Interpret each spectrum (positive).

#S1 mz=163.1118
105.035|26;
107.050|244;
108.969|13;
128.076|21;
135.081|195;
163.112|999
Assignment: Composition C11H15O+; not identified further. (p = 1.00). Eluted at 248 s.
Assigned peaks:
- 105.035: C7H5O+ loss of C4H10
- 107.050: C7H7O+ loss of C4H8
- 135.081: C9H11O+ loss of C2H4
- 163.112: precursor
Structure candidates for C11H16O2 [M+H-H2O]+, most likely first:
- 0.18 1-(4-ethoxyphenyl)propan-1-ol, CCOc1ccc(C(O)CC)cc1
- 0.82 other

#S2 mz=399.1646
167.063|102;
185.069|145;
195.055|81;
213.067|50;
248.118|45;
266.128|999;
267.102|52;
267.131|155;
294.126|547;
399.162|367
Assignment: Ion C20H23N4O5+, likely [M+H]+ of C20H22N4O5; structure open. (p = 0.95). Eluted at 258 s.
Assigned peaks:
- 185.069: C11H9N2O+
- 195.055: C12H7N2O+
- 248.118: C16H14N3+ loss of C4H9NO5
- 266.128: C16H16N3O+ loss of C4H7NO4
- 267.102: C17H15O3+ loss of C3H8N4O2
- 294.126: C17H16N3O2+ loss of C3H7NO3
- 399.162: precursor
Structure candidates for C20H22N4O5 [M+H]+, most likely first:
- 0.21 CC(C)C(NC(=O)c1cc2c(cn1)[nH]c1ccccc12)C(=O)NC(CO)C(=O)O (in silico)
- 0.79 other

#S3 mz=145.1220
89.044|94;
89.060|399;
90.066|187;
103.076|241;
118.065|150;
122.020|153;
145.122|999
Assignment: Ion C8H17O2+, likely [M+H]+ of C8H16O2; structure open. (p = 0.92). Eluted at 276 s.
Assigned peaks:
- 103.076: C5H11O2+ loss of C3H6
- 145.122: precursor
Structure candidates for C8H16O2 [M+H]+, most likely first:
- 0.53 octanoate, CCCCCCCC(=O)O
- 0.10 6-Methylheptanoic acid, CC(C)CCCCC(=O)O
- 0.05 5-Methylheptanoic acid, CCC(C)CCCC(=O)O
- 0.04 Methyl heptanoate, CCCCCCC(=O)OC
- 0.03 3R-Methylheptanoic acid, CCCCC(C)CC(=O)O
- 0.25 other

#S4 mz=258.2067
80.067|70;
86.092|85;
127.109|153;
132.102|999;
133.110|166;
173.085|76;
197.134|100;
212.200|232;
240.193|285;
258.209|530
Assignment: Ion C14H28NO3+, likely [M+H]+ of C14H27NO3; structure open. (p = 0.95). Eluted at 300 s.
Assigned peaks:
- 132.102: C6H14NO2+ loss of C8H14O
- 212.200: C13H26NO+ loss of CH2O2
- 240.193: C14H26NO2+ loss of H2O
- 258.209: precursor
Structure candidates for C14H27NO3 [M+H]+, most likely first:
- 0.07 3-methyl-2-(octanoylamino)pentanoic acid, CCCCCCCC(=O)NC(C(=O)O)C(C)CC (in silico)
- 0.05 Leu-C8:0, CCCCCCCC(=O)NC(CC(C)C)C(=O)O
- 0.88 other

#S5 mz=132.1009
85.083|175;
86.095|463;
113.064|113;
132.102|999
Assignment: Ion C6H14NO2+, likely [M+H]+ of C6H13NO2; structure open. (p = 0.92). Eluted at 320 s.
Assigned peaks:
- 86.095: C5H12N+ loss of CH2O2
- 132.102: precursor
Structure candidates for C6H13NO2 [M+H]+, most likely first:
- 0.30 Isoleucine, CCC(C)C(N)C(=O)O
- 0.05 Leucine, CC(C)CC(N)C(=O)O
- 0.65 other

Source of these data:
Source: Staphylococcus hominis
MS platform: maXis
Sample metadata: material: bacterial culture supernatant extract; extract: methanol; medium: Tryptic Soy Broth; setting: healthy human skin isolate
Study: Staphylococcus healthy skin isolates
